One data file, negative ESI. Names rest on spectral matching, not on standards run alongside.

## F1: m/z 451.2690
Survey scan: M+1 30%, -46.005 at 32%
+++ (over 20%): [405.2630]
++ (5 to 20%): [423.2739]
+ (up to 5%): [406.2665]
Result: Ion formula C25H39O7-; adduct and structure open. Likely class: Steroids and steroid derivatives. Retention time: 4.9 min. Energy setting: 30.
Peak assignments: 423.2739 = C24H39O6- loss of CO; 405.2630 = C24H37O5- loss of CH2O2

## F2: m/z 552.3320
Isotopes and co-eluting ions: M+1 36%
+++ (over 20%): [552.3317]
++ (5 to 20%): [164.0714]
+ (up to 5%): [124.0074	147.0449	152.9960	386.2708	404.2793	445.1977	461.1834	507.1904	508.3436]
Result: Likely formula C33H47NO6 ([M-H]-, ion C33H46NO6-). Likely class: Steroids and steroid derivatives. Retention time: 4.8 min. Energy setting: 30.
Peak assignments: 552.3317 = C33H46NO6- (precursor); 508.3436 = C32H46NO4- loss of CO2; 404.2793 = C24H38NO4- loss of C9H8O2; 164.0714 = C9H10NO2-; 147.0449 = C9H7O2-
Possible structures for C33H47NO6 [M-H]- (probability): 0.12 CC(CCC(=O)NC(Cc1ccccc1)C(=O)O)C1CCC2C3C(=O)C(O)C4CC(O)CCC4(C)C3CCC12C (in silico); 0.09 CC(CCC(=O)NC(Cc1ccccc1)C(=O)O)C1CCC2C3C(O)CC4CC(O)CCC4(C)C3CC(=O)C12C (in silico); 0.79 not listed

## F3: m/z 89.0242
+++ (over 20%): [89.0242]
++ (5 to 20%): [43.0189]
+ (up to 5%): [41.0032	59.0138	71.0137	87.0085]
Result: Ion formula C3H5O3-; adduct and structure open. Retention time: 4.8 min. Energy setting: 30.
Peak assignments: 89.0242 = C3H5O3- (precursor); 71.0137 = C3H3O2- loss of H2O; 59.0138 = C2H3O2- loss of CH2O; 43.0189 = C2H3O- loss of CH2O2; 41.0032 = C2HO- loss of CH4O2

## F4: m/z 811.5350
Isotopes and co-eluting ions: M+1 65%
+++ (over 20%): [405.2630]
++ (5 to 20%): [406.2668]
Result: Ion formula C48H75O10-; adduct and structure open. Likely class: Steroids and steroid derivatives. Retention time: 4.8 min. Energy setting: 30.
Peak assignments: 405.2630 = C24H37O5-

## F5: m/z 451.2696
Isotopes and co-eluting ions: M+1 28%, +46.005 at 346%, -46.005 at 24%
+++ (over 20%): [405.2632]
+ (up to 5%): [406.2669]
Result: Ion formula C25H39O7-; adduct and structure open. Likely class: Steroids and steroid derivatives. Retention time: 4.6 min. Energy setting: 30.
Peak assignments: 405.2632 = C24H37O5- loss of CH2O2

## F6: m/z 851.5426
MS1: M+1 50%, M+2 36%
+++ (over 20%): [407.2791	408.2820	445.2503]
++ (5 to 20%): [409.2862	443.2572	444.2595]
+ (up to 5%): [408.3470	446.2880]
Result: Ion formula C48H80ClO10-; adduct and structure open. This ion alone may not settle the call. Retention time: 4.9 min. Energy setting: 30.
Peak assignments: 445.2503 = C27H38ClO3-; 407.2791 = C24H39O5-

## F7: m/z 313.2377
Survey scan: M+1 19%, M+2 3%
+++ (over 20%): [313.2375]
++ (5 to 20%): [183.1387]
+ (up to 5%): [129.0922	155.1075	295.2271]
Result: Ion formula C18H33O4-; adduct and structure open. Likely class: Fatty Acyls. May be an in-source fragment. Retention time: 4.8 min. Energy setting: 30.
Peak assignments: 313.2375 = C18H33O4- (precursor); 295.2271 = C18H31O3- loss of H2O; 183.1387 = C11H19O2- loss of C7H14O2; 155.1075 = C9H15O2- loss of C9H18O2; 129.0922 = C7H13O2- loss of C11H20O2

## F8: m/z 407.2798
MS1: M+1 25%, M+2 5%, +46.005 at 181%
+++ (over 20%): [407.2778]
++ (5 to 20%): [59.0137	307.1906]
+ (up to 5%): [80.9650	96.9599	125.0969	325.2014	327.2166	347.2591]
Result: Tentative composition C24H39O5-. May be an in-source fragment. Retention time: 4.5 min. Energy setting: 30.
Peak assignments: 407.2778 = C24H39O5- (precursor); 347.2591 = C22H35O3- loss of C2H4O2; 327.2166 = C18H31O5- loss of C6H8; 325.2014 = C18H29O5- loss of C6H10; 307.1906 = C18H27O4- loss of C6H12O; 125.0969 = C8H13O-; 59.0137 = C2H3O2-

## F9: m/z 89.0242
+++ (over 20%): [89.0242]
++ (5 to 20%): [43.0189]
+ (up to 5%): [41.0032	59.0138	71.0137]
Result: Ion formula C3H5O3-; adduct and structure open. May be an in-source fragment. Retention time: 4.7 min. Energy setting: 30.
Peak assignments: 89.0242 = C3H5O3- (precursor); 71.0137 = C3H3O2- loss of H2O; 59.0138 = C2H3O2- loss of CH2O; 43.0189 = C2H3O- loss of CH2O2; 41.0032 = C2HO- loss of CH4O2

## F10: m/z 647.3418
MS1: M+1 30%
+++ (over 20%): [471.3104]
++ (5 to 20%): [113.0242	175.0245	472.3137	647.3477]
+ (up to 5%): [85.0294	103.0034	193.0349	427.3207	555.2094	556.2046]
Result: Likely formula C35H52O11 ([M-H]-, ion C35H51O11-). Retention time: 4.7 min. Energy setting: 30.
Peak assignments: 647.3477 = C35H51O11- (precursor); 471.3104 = C29H43O5- loss of C6H8O6; 175.0245 = C6H7O6-; 113.0242 = C5H5O3-

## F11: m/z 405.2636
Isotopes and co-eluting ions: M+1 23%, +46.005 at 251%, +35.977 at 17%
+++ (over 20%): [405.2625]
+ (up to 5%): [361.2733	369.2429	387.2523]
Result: Likely formula C24H38O5 ([M-H]-, ion C24H37O5-). Likely class: Steroids and steroid derivatives. Retention time: 4.6 min. Energy setting: 30.
Peak assignments: 405.2625 = C24H37O5- (precursor); 387.2523 = C24H35O4- loss of H2O; 369.2429 = C24H33O3- loss of 2 H2O; 361.2733 = C23H37O3- loss of CO2
Possible structures for C24H38O5 [M-H]- (probability): 0.04 CC(CCC(=O)O)C1CCC2C3C(CCC12C)C1(C)CCC(O)CC1(O)C3C=O; 0.04 3alpha,9alpha-Dihydroxy-11-oxo-5beta-cholan-24-oic Acid, CC(CCC(=O)O)C1CCC2C3CCC4CC(O)CCC4(C)C3(O)C(=O)CC12C; 0.04 CC(CCC(=O)O)C1CCC2C3C(=O)C(O)C4CC(O)CCC4(C)C3CCC12C; 0.03 CC(CCC(=O)O)C1CCC2C3CCC4CC(O)CCC4(C)C3C(O)C(=O)C12C; 0.85 not listed

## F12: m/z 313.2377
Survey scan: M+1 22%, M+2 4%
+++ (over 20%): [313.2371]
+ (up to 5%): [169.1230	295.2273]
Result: Ion formula C18H33O4-; adduct and structure open. May be an in-source fragment. Retention time: 4.8 min. Energy setting: 30.
Peak assignments: 313.2371 = C18H33O4- (precursor); 295.2273 = C18H31O3- loss of H2O; 169.1230 = C10H17O2- loss of C8H16O2

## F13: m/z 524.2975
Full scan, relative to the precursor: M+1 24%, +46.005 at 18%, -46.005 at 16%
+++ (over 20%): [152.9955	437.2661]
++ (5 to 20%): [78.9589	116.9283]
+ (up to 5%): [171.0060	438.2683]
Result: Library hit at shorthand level: LPS 18:0 | C24H48NO9P | [M-H]-. The spectrum gives chain length, not branching or attachment site. Class: lysophosphatidylserine. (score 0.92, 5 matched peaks). Retention time: 4.6 min. Energy setting: 30.
Peak assignments: 437.2661 = C21H42O7P- loss of C3H5NO2; 171.0060 = C3H8O6P-; 152.9955 = C3H6O5P-; 78.9589 = O3P-

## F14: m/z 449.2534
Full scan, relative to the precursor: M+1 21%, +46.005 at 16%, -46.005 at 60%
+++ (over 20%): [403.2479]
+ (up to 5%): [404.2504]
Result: Ion formula C25H37O7-; adduct and structure open. Likely class: Steroids and steroid derivatives. Retention time: 4.6 min. Energy setting: 30.
Peak assignments: 403.2479 = C24H35O5- loss of CH2O2

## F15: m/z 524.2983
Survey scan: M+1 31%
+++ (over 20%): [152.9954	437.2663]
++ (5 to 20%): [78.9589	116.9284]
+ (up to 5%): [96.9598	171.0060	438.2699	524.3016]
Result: C24H48NO9P, seen as [M-H]-: LPS 18:0. The spectrum gives chain length, not branching or attachment site. Compound class: lysophosphatidylserine. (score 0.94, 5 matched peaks). Retention time: 4.8 min. Energy setting: 30.
Peak assignments: 524.3016 = C24H47NO9P- (precursor); 437.2663 = C21H42O7P- loss of C3H5NO2; 171.0060 = C3H8O6P-; 152.9954 = C3H6O5P-; 78.9589 = O3P-

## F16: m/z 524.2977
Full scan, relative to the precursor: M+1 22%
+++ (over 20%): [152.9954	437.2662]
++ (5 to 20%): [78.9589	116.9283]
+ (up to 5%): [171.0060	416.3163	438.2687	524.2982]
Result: [M-H]- of LPS 18:0, C24H48NO9P; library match, given at the level the spectrum supports. The spectrum gives chain length, not branching or attachment site. Belongs to lysophosphatidylserine. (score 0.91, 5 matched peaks). Retention time: 4.7 min. Energy setting: 30.
Peak assignments: 524.2982 = C24H47NO9P- (precursor); 437.2662 = C21H42O7P- loss of C3H5NO2; 171.0060 = C3H8O6P-; 152.9954 = C3H6O5P-; 78.9589 = O3P-

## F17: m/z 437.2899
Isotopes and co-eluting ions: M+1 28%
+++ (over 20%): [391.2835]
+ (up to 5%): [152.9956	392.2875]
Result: Ion formula C25H41O6-; adduct and structure open. Likely class: Steroids and steroid derivatives. Retention time: 4.8 min. Energy setting: 30.
Peak assignments: 391.2835 = C24H39O4- loss of CH2O2

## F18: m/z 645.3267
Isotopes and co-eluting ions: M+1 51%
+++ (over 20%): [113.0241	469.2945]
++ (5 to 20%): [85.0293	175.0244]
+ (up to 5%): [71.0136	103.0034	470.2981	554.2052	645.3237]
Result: Likely formula C35H50O11 ([M-H]-, ion C35H49O11-). Retention time: 4.8 min. Energy setting: 30.
Peak assignments: 645.3237 = C35H49O11- (precursor); 469.2945 = C29H41O5- loss of C6H8O6; 175.0244 = C6H7O6-; 113.0241 = C5H5O3-; 85.0293 = C4H5O2-

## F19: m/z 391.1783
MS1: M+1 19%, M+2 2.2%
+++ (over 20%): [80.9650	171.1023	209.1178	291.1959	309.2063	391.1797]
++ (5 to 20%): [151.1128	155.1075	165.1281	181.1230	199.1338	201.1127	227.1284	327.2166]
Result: Likely formula C18H32O7S ([M-H]-, ion C18H31O7S-). Retention time: 4.5 min. Energy setting: 30.
Peak assignments: 391.1797 = C18H31O7S- (precursor); 327.2166 = C18H31O5- loss of O2S; 309.2063 = C18H29O4- loss of H2O3S; 291.1959 = C18H27O3- loss of H4O4S; 227.1284 = C12H19O4- loss of C6H12O3S; 209.1178 = C12H17O3- loss of C6H14O4S; 201.1127 = C10H17O4- loss of C8H14O3S; 199.1338 = C11H19O3- loss of C7H12O4S; 181.1230 = C11H17O2-; 171.1023 = C9H15O3-; 165.1281 = C11H17O-; 155.1075 = C9H15O2-; 151.1128 = C10H15O-; 80.9650 = HO3S-

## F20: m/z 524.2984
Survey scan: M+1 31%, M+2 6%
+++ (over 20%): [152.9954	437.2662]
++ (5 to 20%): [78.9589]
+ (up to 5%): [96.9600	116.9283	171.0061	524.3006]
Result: LPS 18:0, C24H48NO9P, [M-H]- (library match). Class: lysophosphatidylserine. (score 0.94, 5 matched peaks). Retention time: 4.9 min. Energy setting: 30.
Peak assignments: 524.3006 = C24H47NO9P- (precursor); 437.2662 = C21H42O7P- loss of C3H5NO2; 171.0061 = C3H8O6P-; 152.9954 = C3H6O5P-; 78.9589 = O3P-

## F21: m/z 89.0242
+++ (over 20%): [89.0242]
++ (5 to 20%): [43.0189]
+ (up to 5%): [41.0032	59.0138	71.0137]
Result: Ion formula C3H5O3-; adduct and structure open. Retention time: 4.6 min. Energy setting: 30.
Peak assignments: 89.0242 = C3H5O3- (precursor); 71.0137 = C3H3O2- loss of H2O; 59.0138 = C2H3O2- loss of CH2O; 43.0189 = C2H3O- loss of CH2O2; 41.0032 = C2HO- loss of CH4O2

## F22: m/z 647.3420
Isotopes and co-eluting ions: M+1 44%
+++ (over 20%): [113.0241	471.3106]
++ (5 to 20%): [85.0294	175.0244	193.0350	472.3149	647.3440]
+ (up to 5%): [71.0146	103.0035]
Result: Likely formula C35H52O11 ([M-H]-, ion C35H51O11-). Retention time: 4.5 min. Energy setting: 30.
Peak assignments: 647.3440 = C35H51O11- (precursor); 471.3106 = C29H43O5- loss of C6H8O6; 193.0350 = C6H9O7-; 175.0244 = C6H7O6-; 113.0241 = C5H5O3-; 85.0294 = C4H5O2-

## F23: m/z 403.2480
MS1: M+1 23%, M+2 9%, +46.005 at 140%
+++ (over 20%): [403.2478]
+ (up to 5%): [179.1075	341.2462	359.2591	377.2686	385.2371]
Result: Likely formula C24H36O5 ([M-H]-, ion C24H35O5-). Likely class: Steroids and steroid derivatives. Retention time: 4.6 min. Energy setting: 30.
Peak assignments: 403.2478 = C24H35O5- (precursor); 385.2371 = C24H33O4- loss of H2O; 359.2591 = C23H35O3- loss of CO2; 179.1075 = C11H15O2-
Possible structures for C24H36O5 [M-H]- (probability): 0.13 3alpha,11-Dihydroxy-12-oxo-5beta-chol-9(11)-en-24-oic Acid, CC(CCC(=O)O)C1CCC2C3CCC4CC(O)CCC4(C)C3=C(O)C(=O)C12C; 0.09 7alpha,12alpha-dihydroxy-3-oxochol-4-en-24-oate, CC(CCC(=O)O)C1CCC2C3C(O)CC4=CC(=O)CCC4(C)C3CC(O)C12C; 0.08 CC(CCC(=O)O)C1CCC2C3CC(=O)C4CC(=O)CCC4(C)C3CC(O)C12C; 0.07 CC(CCC(=O)O)C1CC(=O)C2=C3CCC4CC(O)CCC4(C)C3CC(O)C21C; 0.05 6,7-diketolithocholic acid, CC(CCC(=O)O)C1CCC2C3C(=O)C(=O)C4CC(O)CCC4(C)C3CCC12C; 0.58 not listed

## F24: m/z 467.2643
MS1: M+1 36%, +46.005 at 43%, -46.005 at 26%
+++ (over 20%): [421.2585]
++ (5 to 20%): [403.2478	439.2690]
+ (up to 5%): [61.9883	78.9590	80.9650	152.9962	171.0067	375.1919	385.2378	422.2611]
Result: Ion formula C25H39O8-; adduct and structure open. Likely class: Steroids and steroid derivatives. Retention time: 4.6 min. Energy setting: 30.
Peak assignments: 439.2690 = C24H39O7- loss of CO; 421.2585 = C24H37O6- loss of CH2O2; 403.2478 = C24H35O5- loss of CH2O2 + H2O

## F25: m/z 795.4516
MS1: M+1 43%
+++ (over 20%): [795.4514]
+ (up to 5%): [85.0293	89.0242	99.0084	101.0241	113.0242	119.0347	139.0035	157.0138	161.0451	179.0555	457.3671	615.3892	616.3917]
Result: Ion formula C42H67O14-; adduct and structure open. Likely class: Prenol lipids. Retention time: 4.7 min. Energy setting: 30.
Peak assignments: 795.4514 = C42H67O14- (precursor); 615.3892 = C36H55O8- loss of C6H12O6; 457.3671 = C30H49O3-; 179.0555 = C6H11O6-; 161.0451 = C6H9O5-; 157.0138 = C6H5O5-; 119.0347 = C4H7O4-; 113.0242 = C5H5O3-; 101.0241 = C4H5O3-; 99.0084 = C4H3O3-; 89.0242 = C3H5O3-; 85.0293 = C4H5O2-

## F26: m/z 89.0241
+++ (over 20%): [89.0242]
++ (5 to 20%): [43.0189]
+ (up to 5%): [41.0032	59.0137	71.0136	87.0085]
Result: Ion formula C3H5O3-; adduct and structure open. Retention time: 4.6 min. Energy setting: 30.
Peak assignments: 89.0242 = C3H5O3- (precursor); 71.0136 = C3H3O2- loss of H2O; 59.0137 = C2H3O2- loss of CH2O; 43.0189 = C2H3O- loss of CH2O2; 41.0032 = C2HO- loss of CH4O2

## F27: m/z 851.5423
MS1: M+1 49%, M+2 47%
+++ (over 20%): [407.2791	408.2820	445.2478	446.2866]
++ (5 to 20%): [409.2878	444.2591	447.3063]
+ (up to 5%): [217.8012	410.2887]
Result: Ion formula C48H80ClO10-; adduct and structure open. This ion alone may not settle the call. Retention time: 4.9 min. Energy setting: 30.
Peak assignments: 408.2820 = C31H36-•; 407.2791 = C24H39O5-

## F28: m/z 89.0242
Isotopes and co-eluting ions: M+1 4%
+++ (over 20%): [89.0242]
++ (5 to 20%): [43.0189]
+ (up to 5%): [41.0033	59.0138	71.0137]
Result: Ion formula C3H5O3-; adduct and structure open. Retention time: 4.9 min. Energy setting: 30.
Peak assignments: 89.0242 = C3H5O3- (precursor); 71.0137 = C3H3O2- loss of H2O; 59.0138 = C2H3O2- loss of CH2O; 43.0189 = C2H3O- loss of CH2O2; 41.0033 = C2HO- loss of CH4O2

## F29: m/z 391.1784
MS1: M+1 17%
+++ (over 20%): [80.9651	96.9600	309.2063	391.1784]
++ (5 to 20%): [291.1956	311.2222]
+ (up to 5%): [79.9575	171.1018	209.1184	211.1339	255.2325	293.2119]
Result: Ion formula C18H31O7S-; adduct and structure open. Retention time: 4.8 min. Energy setting: 30.
Peak assignments: 391.1784 = C18H31O7S- (precursor); 311.2222 = C18H31O4- loss of SO3; 309.2063 = C18H29O4- loss of H2O3S; 293.2119 = C18H29O3- loss of H2O4S; 291.1956 = C18H27O3- loss of H4O4S; 255.2325 = C16H31O2- loss of C2O5S; 96.9600 = HO4S-; 80.9651 = HO3S-

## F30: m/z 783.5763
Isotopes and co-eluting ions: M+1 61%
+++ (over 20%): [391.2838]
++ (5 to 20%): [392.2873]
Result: Ion formula C48H79O8-; adduct and structure open. Likely class: Steroids and steroid derivatives. Retention time: 4.9 min. Energy setting: 30.
Peak assignments: 391.2838 = C24H39O4-

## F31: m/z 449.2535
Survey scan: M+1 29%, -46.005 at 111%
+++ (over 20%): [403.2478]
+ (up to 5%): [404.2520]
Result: Ion formula C25H37O7-; adduct and structure open. Likely class: Steroids and steroid derivatives. Retention time: 4.7 min. Energy setting: 30.
Peak assignments: 403.2478 = C24H35O5- loss of CH2O2

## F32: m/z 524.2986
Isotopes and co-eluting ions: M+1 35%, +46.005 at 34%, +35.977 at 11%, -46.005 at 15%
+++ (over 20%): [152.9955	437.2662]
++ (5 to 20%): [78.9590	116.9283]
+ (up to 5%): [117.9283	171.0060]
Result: LPS 18:0, C24H48NO9P, [M-H]- (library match). Compound class: lysophosphatidylserine. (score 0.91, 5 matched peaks). Retention time: 4.6 min. Energy setting: 30.
Peak assignments: 437.2662 = C21H42O7P- loss of C3H5NO2; 171.0060 = C3H8O6P-; 152.9955 = C3H6O5P-; 78.9590 = O3P-

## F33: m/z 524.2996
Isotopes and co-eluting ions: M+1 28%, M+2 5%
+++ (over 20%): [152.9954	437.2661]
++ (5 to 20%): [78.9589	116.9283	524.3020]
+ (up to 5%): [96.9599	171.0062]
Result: C24H48NO9P, seen as [M-H]-: LPS 18:0. Branching and the place of the chain on the backbone are not determined. (lysophosphatidylserine). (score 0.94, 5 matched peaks). Retention time: 4.8 min. Energy setting: 30.
Peak assignments: 524.3020 = C24H47NO9P- (precursor); 437.2661 = C21H42O7P- loss of C3H5NO2; 171.0062 = C3H8O6P-; 152.9954 = C3H6O5P-; 78.9589 = O3P-

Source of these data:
Species: Mus musculus
Acquired on: Thermo Orbitrap Exploris 120
Time: 8 weeks
Dose: 24 mg/kg
Treatment: sodium fluoride (gavage)
Extract: 80% methanol-water
Material: ileal contents
Strain: C57BL/6J
Title: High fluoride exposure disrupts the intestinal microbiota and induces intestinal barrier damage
